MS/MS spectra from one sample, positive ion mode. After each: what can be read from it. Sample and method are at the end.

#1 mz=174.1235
55.054   2 C4H7+, 56.050   2 C3H6N+, 57.045   26 C2H5N2+, 60.044   2 C2H6NO+, 68.049   2 C4H6N+, 69.033   3 C4H5O+, 70.065   3 C4H8N+, 71.060   39 C3H7N2+, 82.065   6 C5H8N+ (C2H8N2O2 lost), 84.044   6 C4H6NO+ (C3H10N2O lost), 85.028   2 C4H5O2+ (C3H11N3 lost), 86.060   11 C4H8NO+ (C3H8N2O lost), 86.096   4 C5H12N+ (C2H4N2O2 lost), 87.044   42 C4H7O2+ (C3H9N3 lost), 87.100   2, 88.087   4 C3H10N3+ (C4H6O2 lost), 100.076   3 C5H10NO+ (C2H6N2O lost), 101.060   2 C5H9O2+ (C2H7N3 lost), 104.070   14 C4H10NO2+ (C3H6N2 lost), 110.060   2 C6H8NO+ (CH8N2O lost), 110.096   4, 114.055   10 C5H8NO2+ (C2H8N2 lost), 125.071   6 C6H9N2O+ (CH7NO lost), 128.016   3, 128.070   17 C6H10NO2+ (CH6N2 lost), 128.107   9, 130.065   2, 143.081   7 C6H11N2O2+ (CH5N lost), 146.060   4, 156.065   9, 156.102   3, 174.124   100 C7H16N3O2+ (precursor)
Annotation: C7H16N3O2+; most likely C7H15N3O2 as [M+H]+. No structure assigned. Likely class: Carboxylic acids and derivatives. Estimated probability 0.95. Observed at 1.1 min.
Possible structures for C7H15N3O2 [M+H]+ (probability): CN=C(NC)NCCCC(=O)O (in silico), p=22%; something else, p=78%

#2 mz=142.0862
55.055   3 C4H7+ (C3H5NO2 lost), 55.935   4, 56.942   22, 57.034   3 C3H5O+ (C4H7NO lost), 68.049   5 C4H6N+ (C3H6O2 lost), 69.033   5 C4H5O+ (C3H7NO lost), 69.070   3 C5H9+ (C2H3NO2 lost), 70.065   11 C4H8N+ (C3H4O2 lost), 72.081   7 C4H10N+ (C3H2O2 lost), 72.937   21, 82.065   10 C5H8N+ (C2H4O2 lost), 86.060   12 C4H8NO+ (C3H4O lost), 90.948   9, 96.044   7 C5H6NO+ (C2H6O lost), 96.081   11 C6H10N+ (CH2O2 lost), 98.060   57 C5H8NO+ (C2H4O lost), 100.076   6 C5H10NO+ (C2H2O lost), 113.964   30, 118.967   5, 124.039   10, 124.076   6 C7H10NO+ (H2O lost), 131.974   24, 142.086   100 C7H12NO2+ (precursor)
Annotation: Ion formula C7H12NO2+; adduct and structure open. Estimated probability 0.96. Observed at 1.1 min.

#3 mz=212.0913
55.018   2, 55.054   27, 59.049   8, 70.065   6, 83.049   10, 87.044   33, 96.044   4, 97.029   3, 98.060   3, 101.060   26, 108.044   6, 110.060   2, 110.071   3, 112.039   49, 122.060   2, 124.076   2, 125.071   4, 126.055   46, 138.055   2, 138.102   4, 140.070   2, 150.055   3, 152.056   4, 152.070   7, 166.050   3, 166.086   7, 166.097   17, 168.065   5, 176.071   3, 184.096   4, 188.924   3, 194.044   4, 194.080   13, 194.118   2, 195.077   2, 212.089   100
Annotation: Unknown. Observed at 1.1 min.

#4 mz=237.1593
50.051   2, 55.054   30 C4H7+, 59.049   4 C3H7O+, 72.944   4, 81.924   3, 83.049   12 C5H7O+, 84.080   5 C5H10N+, 85.946   3, 101.060   24 C5H9O2+, 101.118   3, 107.049   4 C7H7O+, 120.081   25 C8H10N+, 137.107   50 C8H13N2+, 138.991   3, 148.940   3, 166.008   3, 166.086   13 C9H12NO2+ (C4H9N lost), 237.159   100 C13H21N2O2+ (precursor)
Annotation: Ion formula C13H21N2O2+; adduct and structure open. Estimated probability 0.98. Observed at 3.2 min.

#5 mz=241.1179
67.054   5 C5H7+, 70.065   49 C4H8N+, 82.065   10 C5H8N+, 84.081   4 C5H10N+, 98.060   100 C5H8NO+, 116.070   6 C5H10NO2+, 124.075   4 C7H10NO+, 126.055   43 C6H8NO2+, 128.071   5 C6H10NO2+, 140.070   4 C7H10NO2+, 195.112   7 C10H15N2O2+ (CH2O2 lost), 213.123   6 C10H17N2O3+ (CO lost), 223.108   6 C11H15N2O3+ (H2O lost), 241.119   19 C11H17N2O4+ (precursor)
Annotation: C11H17N2O4+; most likely C11H16N2O4 as [M+H]+. No structure assigned. Likely class: Carboxylic acids and derivatives. Estimated probability 0.84. Observed at 3.2 min.
Possible structures for C11H16N2O4 [M+H]+ (probability): O=CN1CCCC1C(=O)N1CCCC1C(=O)O (in silico), p=17%; O=C(O)C1CCCN1C(=O)CN1CCCC1=O, p=3%; something else, p=80%

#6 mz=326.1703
70.065   100 C4H8N+, 86.060   4 C4H8NO+, 86.096   4, 114.055   7, 116.070   6 C5H10NO2+, 138.091   10, 183.112   5 C9H15N2O2+, 183.149   5, 211.107   9, 211.143   9, 213.123   20 C10H17N2O3+, 309.144   13, 326.173   6 C15H24N3O5+ (precursor)
Annotation: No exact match. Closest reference: Val-pro-pro, CC(C)C(N)C(=O)N1CCCC1C(=O)N1CCCC1C(=O)O ([M+H]+ 312.1918), shifted by +13.9793 (+O -H2). That gives C15H23N3O5 ([M+H]+). Treat the relationship as a lead only. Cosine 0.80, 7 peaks. Observed at 3.4 min.

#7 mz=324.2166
55.054   11 C4H7+, 60.056   3, 60.059   2, 70.065   3 C4H8N+, 71.033   2, 71.049   2 C4H7O+, 81.070   5 C6H9+, 82.065   4 C5H8N+, 83.049   6 C5H7O+, 84.081   6 C5H10N+, 93.070   3 C7H9+, 95.085   3 C7H11+, 97.064   2 C6H9O+, 100.076   5 C5H10NO+, 101.060   9 C5H9O2+, 107.085   4 C8H11+, 121.102   3 C9H13+, 123.081   3 C8H11O+, 123.117   5 C9H15+, 126.075   3, 146.097   2 C10H12N+, 148.112   7 C10H14N+, 149.096   5 C10H13O+, 162.128   3 C11H16N+, 190.122   3 C12H16NO+, 204.137   3 C13H18NO+, 230.153   2 C15H20NO+ (C3H10O3 lost), 234.150   2, 248.164   4 C15H22NO2+ (C3H8O2 lost), 306.206   21 C18H28NO3+ (H2O lost), 324.216   100 C18H30NO4+ (precursor)
Annotation: Ion formula C18H30NO4+; adduct and structure open. Estimated probability 0.99. Observed at 3.6 min.

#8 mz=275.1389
55.054   9 C4H7+, 70.065   100 C4H8N+, 81.070   4 C6H9+, 84.044   4 C4H6NO+, 84.081   50 C5H10N+, 85.040   6 C3H5N2O+, 86.096   5 C5H12N+, 101.060   10 C5H9O2+, 112.076   39 C6H10NO+, 130.065   22 C9H8N+, 130.086   30 C6H12NO2+, 132.081   4 C9H10N+, 140.070   43 C7H10NO2+, 257.128   24 C15H17N2O2+ (H2O lost), 275.136   28 C15H19N2O3+ (precursor)
Annotation: C15H19N2O3+; most likely C15H18N2O3 as [M+H]+. No structure assigned. Likely class: Indoles and derivatives. Estimated probability 0.95. Observed at 3.8 min.
Possible structures for C15H18N2O3 [M+H]+ (probability): O=C(O)CCCCNCC(=O)c1c[nH]c2ccccc12 (in silico), p=22%; something else, p=78%

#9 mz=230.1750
55.054   39 C4H7+, 56.050   4 C3H6N+, 59.049   10 C3H7O+, 67.054   5 C5H7+, 69.070   4 C5H9+, 70.065   3 C4H8N+, 83.049   14 C5H7O+, 84.081   4 C5H10N+, 95.085   14 C7H11+, 100.076   60 C5H10NO+, 101.060   31 C5H9O2+, 112.075   5 C6H10NO+, 112.112   3 C7H14N+, 130.123   26 C7H16NO+, 168.138   4 C10H18NO+ (C2H6O2 lost), 194.153   3 C12H20NO+ (2 H2O lost), 212.164   80 C12H22NO2+ (H2O lost), 230.175   100 C12H24NO3+ (precursor)
Annotation: Ion formula C12H24NO3+; adduct and structure open. Estimated probability 1.00. Observed at 4.1 min.

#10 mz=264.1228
70.065   96 C4H8N+, 107.049   65 C7H7O+, 116.070   100 C5H10NO2+, 118.086   9 C5H12NO2+, 119.049   12 C8H7O+, 120.081   4 C8H10N+, 121.084   4, 147.044   41 C9H7O2+, 218.117   9 C13H16NO2+ (CH2O2 lost), 264.122   32 C14H18NO4+ (precursor)
Annotation: Ion formula C14H18NO4+; adduct and structure open. Likely class: Carboxylic acids and derivatives. Estimated probability 1.00. Observed at 4.2 min.

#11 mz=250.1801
55.054   28 C4H7+, 59.049   5 C3H7O+, 82.900   3, 83.049   10 C5H7O+, 93.057   5, 101.060   19 C5H9O2+, 120.081   6 C8H10N+, 150.128   60 C10H16N+, 166.051   3, 185.121   3, 222.111   9, 250.180   100 C15H24NO2+ (precursor)
Annotation: Ion formula C15H24NO2+; adduct and structure open. Estimated probability 1.00. Observed at 4.2 min.

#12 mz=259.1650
55.018   5 C3H3O+, 55.054   5 C4H7+, 56.050   14 C3H6N+, 61.040   6, 67.054   14 C5H7+, 69.070   15 C5H9+, 70.029   9 C3H4NO+, 70.065   8 C4H8N+, 79.054   6 C6H7+, 81.070   15 C6H9+, 84.080   5 C5H10N+, 91.054   6 C7H7+, 91.067   5, 93.070   13 C7H9+, 95.085   9 C7H11+, 100.076   5 C5H10NO+, 107.085   6 C8H11+, 109.101   11 C8H13+, 121.101   8, 131.086   5, 137.095   10 C9H13O+, 139.112   12 C9H15O+, 154.122   51 C9H16NO+, 172.133   12, 180.138   15 C11H18NO+ (CH5NO3 lost), 198.148   8 C11H20NO2+ (CH3NO2 lost), 199.145   5, 203.127   5, 223.144   100 C12H19N2O2+ (2 H2O lost), 241.154   68 C12H21N2O3+ (H2O lost), 259.165   27 C12H23N2O4+ (precursor)
Annotation: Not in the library, but it fragments like Dethiobiotin (CC1N=C(O)NC1CCCCCC(=O)O) offset by +44.0262 = +C2H4O. Formula C12H22N2O4, [M+H]+. The scaffold is a hypothesis. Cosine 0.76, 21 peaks. Observed at 4.4 min.

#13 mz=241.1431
55.054   14 C4H7+, 57.070   9 C4H9+, 67.054   16 C5H7+, 69.033   44 C4H5O+, 69.070   35 C5H9+, 79.054   12 C6H7+, 81.070   33 C6H9+, 83.049   25 C5H7O+, 83.085   12 C6H11+, 85.065   22 C5H9O+, 93.070   44 C7H9+, 95.085   29 C7H11+, 97.065   17 C6H9O+, 99.080   7 C6H11O+, 101.060   9 C5H9O2+, 105.070   15, 107.049   12 C7H7O+, 107.085   20 C8H11+, 109.101   13 C8H13+, 111.080   28 C7H11O+, 119.085   10, 121.101   22 C9H13+, 129.054   14 C6H9O3+, 129.091   18 C7H13O2+, 131.085   7, 133.101   11, 135.117   20 C10H15+, 139.075   10 C8H11O2+, 143.070   10 C7H11O3+ (C6H10O lost), 157.086   17, 177.128   9 C12H17O+ (CH2O2 + H2O lost), 183.100   8, 195.137   19 C12H19O2+ (CH2O2 lost), 211.075   19, 223.132   8, 241.142   100 C13H21O4+ (precursor)
Annotation: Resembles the [M+H-H2O]+ spectrum of FA 13:1;O2 (m/z 227.1642); the precursor differs by +O -H2. That gives C13H21O4+. Treat the relationship as a lead only. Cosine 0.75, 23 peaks. Observed at 4.5 min.

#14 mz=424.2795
55.054   5 C4H7+, 67.054   5 C5H7+, 69.070   5 C5H9+, 70.065   3 C4H8N+, 81.070   6 C6H9+, 83.060   6 C4H7N2+, 83.085   8 C6H11+, 84.081   4 C5H10N+, 89.060   3, 93.045   5 C5H5N2+, 93.070   4 C7H9+, 95.060   9 C5H7N2+, 95.085   3 C7H11+, 97.101   4 C7H13+, 105.070   3 C8H9+, 107.086   3 C8H11+, 109.101   4 C8H13+, 110.071   64 C5H8N3+, 111.080   3 C7H11O+, 112.087   4 C5H10N3+, 156.077   16 C6H10N3O2+, 378.275   14 C21H36N3O3+ (CH2O2 lost), 406.271   3 C22H36N3O4+ (H2O lost), 424.279   100 C22H38N3O5+ (precursor)
Annotation: C22H38N3O5+; most likely C22H37N3O5 as [M+H]+. No structure assigned. Likely class: Carboxylic acids and derivatives. Estimated probability 0.91. Observed at 4.7 min.
Possible structures for C22H37N3O5 [M+H]+ (probability): O=C(O)CCCCCCCCCCCCCCC(=O)NC(Cc1cnc[nH]1)C(=O)O (in silico), p=18%; something else, p=82%

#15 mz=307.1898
55.054   16 C4H7+, 67.054   18 C5H7+, 69.070   14 C5H9+, 79.054   12 C6H7+, 81.070   36 C6H9+, 83.049   12 C5H7O+, 83.085   10 C6H11+, 85.065   11 C5H9O+, 91.054   16 C7H7+, 93.070   23 C7H9+, 95.049   13 C6H7O+, 95.085   23 C7H11+, 105.070   16 C8H9+, 107.049   10 C7H7O+, 107.085   12 C8H11+, 109.065   18 C7H9O+, 109.101   12 C8H13+, 111.080   8 C7H11O+, 117.070   7 C9H9+, 119.085   18 C9H11+, 121.065   8 C8H9O+, 121.101   11 C9H13+, 123.117   10 C9H15+, 131.086   8 C10H11+, 133.101   8 C10H13+, 135.081   10 C9H11O+, 137.060   100 C8H9O2+, 145.101   12 C11H13+, 155.107   8 C9H15O2+, 161.096   9 C11H13O+, 163.075   37 C10H11O2+, 164.071   8, 177.091   24 C11H13O2+, 189.090   7 C12H13O2+, 271.170   11 C18H23O2+ (2 H2O lost), 289.180   60 C18H25O3+ (H2O lost)
Annotation: Ion formula C18H27O4+; adduct and structure open. Estimated probability 0.99. Observed at 4.8 min.

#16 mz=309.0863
55.018   4 C3H3O+, 55.054   11, 57.034   5 C3H5O+, 57.070   5, 59.049   14, 67.054   13 C5H7+, 69.070   5, 71.049   5, 79.054   12 C6H7+, 81.070   19, 82.065   6, 83.085   5, 93.070   17, 95.049   7 C6H7O+, 95.085   10, 99.080   5, 105.070   13, 107.049   6 C7H7O+, 107.085   8, 109.064   6, 119.085   5, 121.101   5, 123.080   6, 144.081   27, 161.107   4, 180.081   5 C13H10N+, 183.120   4, 205.076   8 C14H9N2+, 206.083   33 C14H10N2+•, 207.091   7 C14H11N2+, 235.086   9 C15H11N2O+ (C2H2O3 lost), 263.081   100 C16H11N2O2+ (CH2O2 lost), 273.183   11, 281.091   24 C16H13N2O3+ (CO lost), 291.196   16, 309.086   84 C17H13N2O4+ (precursor)
Annotation: C17H13N2O4+; most likely C17H12N2O4 as [M+H]+. No structure assigned. Estimated probability 0.82. Observed at 5.2 min.
Possible structures for C17H12N2O4 [M+H]+ (probability): Flazin, O=C(O)c1cc2c([nH]c3ccccc32)c(-c2ccc(CO)o2)n1, p=38%; O=C(O)c1cccc2[nH]c(C=Cc3ccc4c(c3)OOC4)nc12, p=16%; Cc1cc2c(o1)c(-c1ccc(C(=O)O)o1)nn2-c1ccccc1, p=8%; O=C(O)c1ccc2c(=O)n3c(c(O)c2n1)-c1ccccc1CC3, p=3%; something else, p=35%

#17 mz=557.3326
70.065   100 C4H8N+, 72.081   19 C4H10N+, 86.096   23 C5H12N+, 116.070   16 C5H10NO2+, 213.123   92 C10H17N2O3+, 246.149   4 C15H20NO2+
Annotation: C30H45N4O6+; most likely C30H44N4O6 as [M+H]+. No structure assigned. Likely class: Carboxylic acids and derivatives. Estimated probability 0.90. Observed at 5.6 min.

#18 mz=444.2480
67.054   9 C5H7+, 80.049   6 C5H6N+, 81.057   8, 94.065   12 C6H8N+, 96.081   5 C6H10N+, 120.080   7 C8H10N+, 122.060   31 C7H8NO+, 135.080   4 C9H11O+, 138.091   100 C8H12NO+, 140.107   15 C8H14NO+, 175.111   6 C12H15O+, 207.149   11 C12H19N2O+, 228.047   13, 235.144   6 C13H19N2O2+, 244.133   5 C15H18NO2+, 251.175   32 C14H23N2O2+, 279.170   18 C15H23N2O3+, 341.131   8, 444.249   54 C24H34N3O5+ (precursor)
Annotation: Level 4: C24H33N3O5 | [M+H]+. Observed at 5.8 min.

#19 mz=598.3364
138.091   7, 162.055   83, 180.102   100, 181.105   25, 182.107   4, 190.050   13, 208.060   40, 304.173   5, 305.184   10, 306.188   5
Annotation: No confident match or formula. Observed at 5.9 min.

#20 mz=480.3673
50.034   6, 55.054   13 C4H7+, 67.054   10 C5H7+, 69.070   17, 81.065   6, 81.070   39 C6H9+, 91.054   13, 93.070   15 C7H9+, 95.085   16 C7H11+, 105.070   22 C8H9+, 107.085   34 C8H11+, 109.101   17, 119.085   20 C9H11+, 121.101   23 C9H13+, 131.085   10 C10H11+, 133.101   20 C10H13+, 135.117   12 C10H15+, 143.085   9 C11H11+, 145.101   22 C11H13+, 147.117   13 C11H15+, 159.117   12 C12H15+, 171.116   10 C13H15+, 173.132   19 C13H17+, 184.074   9, 185.133   11 C14H17+, 187.148   10 C14H19+, 201.164   7 C15H21+, 213.163   15 C16H21+, 227.179   20 C17H23+, 228.153   7, 253.194   20 C19H25+, 255.210   11 C19H27+, 295.242   16, 378.923   7, 409.309   100 C28H41O2+ (H9NO3 lost), 427.319   55 C28H43O3+ (2 H2O + NH3 lost)
Annotation: Level 3: related to the [M+NH4]+ ion of 3-Dehydrocholic acid, CC(CCC(=O)O)C1CCC2C3C(O)CC4CC(=O)CCC4(C)C3CC(O)C12C, with +C4H8 (+56.0626 Da). That gives C28H46O5 ([M+NH4]+). The formula is firmer than the structure. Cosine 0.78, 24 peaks. Observed at 6.7 min.

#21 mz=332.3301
55.054   2 C4H7+, 56.991   2, 58.065   37 C3H8N+, 65.039   2 C5H5+, 69.070   2 C5H9+, 81.069   3 C6H9+, 93.069   2 C7H9+, 95.085   2 C7H11+, 119.085   3 C9H11+, 121.101   3 C9H13+, 139.112   3, 203.127   4, 240.268   26 C16H34N+ (C7H8 lost), 286.882   3, 332.330   100 C23H42N+ (precursor)
Annotation: Ion formula C23H42N+; adduct and structure open. Likely class: Benzene and substituted derivatives. Estimated probability 0.97. Observed at 6.8 min.

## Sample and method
Organism: Mus musculus
MS platform: Q Exactive
Material: feces
Extract: 70% methanol
Study: BAAT knockout mouse metabolome
MassIVE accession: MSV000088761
